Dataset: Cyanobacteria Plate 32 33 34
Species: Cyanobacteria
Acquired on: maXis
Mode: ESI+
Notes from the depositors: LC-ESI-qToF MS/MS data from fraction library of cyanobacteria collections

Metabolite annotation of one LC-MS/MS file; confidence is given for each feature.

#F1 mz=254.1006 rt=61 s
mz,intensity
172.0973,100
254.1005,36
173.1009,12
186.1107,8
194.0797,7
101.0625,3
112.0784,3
Ion C10H17NNaO5+, likely [M+Na]+ of C10H17NO5; structure open. Confidence 0.91.
Structure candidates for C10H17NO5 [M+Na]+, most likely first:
42% 2-[acetyl(2-acetyloxyethyl)amino]ethyl acetate, CC(=O)OCCN(CCOC(C)=O)C(C)=O
4% (2-acetamido-3-acetyloxybutyl) acetate, CC(=O)NC(COC(C)=O)C(C)OC(C)=O
3% CC(=O)OCC(COC(C)=O)N(C)C(C)=O (in silico)
51% something else

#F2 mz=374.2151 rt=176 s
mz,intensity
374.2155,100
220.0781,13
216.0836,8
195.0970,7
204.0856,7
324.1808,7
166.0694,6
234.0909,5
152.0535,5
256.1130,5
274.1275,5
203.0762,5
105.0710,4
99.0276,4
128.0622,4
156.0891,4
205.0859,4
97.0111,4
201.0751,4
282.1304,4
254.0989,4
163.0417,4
Unknown.

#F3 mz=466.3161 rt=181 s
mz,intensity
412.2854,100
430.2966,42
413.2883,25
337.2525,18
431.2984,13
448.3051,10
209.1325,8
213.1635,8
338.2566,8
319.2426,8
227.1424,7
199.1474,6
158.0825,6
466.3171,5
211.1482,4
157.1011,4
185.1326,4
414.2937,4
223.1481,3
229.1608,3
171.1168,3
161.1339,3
Putatively glycocholic acid (C26H43NO6, [M+H]+): C1(O)CC2C(C(O)CC3CC(O)CCC32C)C2CCC(C(C)CCC(O)=NCC(=O)O)C12C

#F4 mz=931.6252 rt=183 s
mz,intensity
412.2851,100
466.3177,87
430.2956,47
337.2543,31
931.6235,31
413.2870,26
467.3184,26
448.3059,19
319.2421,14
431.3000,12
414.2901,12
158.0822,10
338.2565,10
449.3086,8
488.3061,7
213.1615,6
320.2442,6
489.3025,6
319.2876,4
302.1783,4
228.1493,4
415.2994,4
Ion formula C52H87N2O12+; adduct and structure open. Confidence 1.00.

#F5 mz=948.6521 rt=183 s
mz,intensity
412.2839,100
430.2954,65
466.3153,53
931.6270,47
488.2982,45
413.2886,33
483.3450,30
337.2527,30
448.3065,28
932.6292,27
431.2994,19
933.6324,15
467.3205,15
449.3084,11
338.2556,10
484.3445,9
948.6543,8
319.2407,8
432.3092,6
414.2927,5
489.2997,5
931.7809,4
Ion formula C52H90N3O12+; adduct and structure open. This ion alone may not settle the call. Confidence 0.91.

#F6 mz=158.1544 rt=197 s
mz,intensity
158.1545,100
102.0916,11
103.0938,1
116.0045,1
Ion C9H20NO+, likely [M+H]+ of C9H19NO; structure open. Confidence 0.99.
Structure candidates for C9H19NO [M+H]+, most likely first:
6% N-(2-methylpropyl)pentanamide, CCCCC(=O)NCC(C)C
3% N,N-dibutylformamide, CCCCN(C=O)CCCC
3% 3-methyl-N-(2-methylpropyl)butanamide, CC(C)CNC(=O)CC(C)C
88% something else

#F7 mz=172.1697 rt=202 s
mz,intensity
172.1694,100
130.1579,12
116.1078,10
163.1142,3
Ion C10H22NO+, likely [M+H]+ of C10H21NO; structure open. Confidence 0.91.
Structure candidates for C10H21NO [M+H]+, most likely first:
38% N,N-Dibutylacetamide, CCCCN(CCCC)C(C)=O
62% something else

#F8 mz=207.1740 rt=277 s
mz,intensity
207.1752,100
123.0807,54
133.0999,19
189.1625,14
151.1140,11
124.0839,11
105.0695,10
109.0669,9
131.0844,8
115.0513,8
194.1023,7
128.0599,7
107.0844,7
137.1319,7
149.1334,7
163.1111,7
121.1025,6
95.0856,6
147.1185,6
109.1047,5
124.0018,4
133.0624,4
Ion formula C14H23O+; adduct and structure open. Confidence 0.99.
Structure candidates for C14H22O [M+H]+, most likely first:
5% Cashmeran, CC1C(C)(C)C2=C(C(=O)CCC2)C1(C)C
5% CC(C)C1CCC(C)C2CCC(=O)C=C12
4% delta-Methylionone, CC(=O)C(C)=CC1=C(C)CCCC1(C)C
86% something else

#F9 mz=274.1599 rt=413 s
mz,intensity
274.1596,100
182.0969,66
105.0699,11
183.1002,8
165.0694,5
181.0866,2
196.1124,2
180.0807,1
Ion C20H20N+, likely [M+H]+ of C20H19N; structure open. Confidence 0.99.

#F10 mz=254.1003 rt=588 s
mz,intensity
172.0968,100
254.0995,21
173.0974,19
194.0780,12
Ion C10H17NNaO5+, likely [M+Na]+ of C10H17NO5; structure open. Confidence 0.91.
Structure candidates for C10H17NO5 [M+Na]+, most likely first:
42% 2-[acetyl(2-acetyloxyethyl)amino]ethyl acetate, CC(=O)OCCN(CCOC(C)=O)C(C)=O
4% (2-acetamido-3-acetyloxybutyl) acetate, CC(=O)NC(COC(C)=O)C(C)OC(C)=O
3% CC(=O)OCC(COC(C)=O)N(C)C(C)=O (in silico)
51% something else

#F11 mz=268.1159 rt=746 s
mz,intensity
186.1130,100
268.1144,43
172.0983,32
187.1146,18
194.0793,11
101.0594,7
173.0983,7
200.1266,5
Ion C11H19NNaO5+, likely [M+Na]+ of C11H19NO5; structure open. Confidence 0.96.
Structure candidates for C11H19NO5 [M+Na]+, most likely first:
11% CCC(=O)OCCN(CCOC(C)=O)C(C)=O (in silico)
9% 2-[formyl(2-propanoyloxyethyl)amino]ethyl propanoate, CCC(=O)OCCN(C=O)CCOC(=O)CC
80% something else
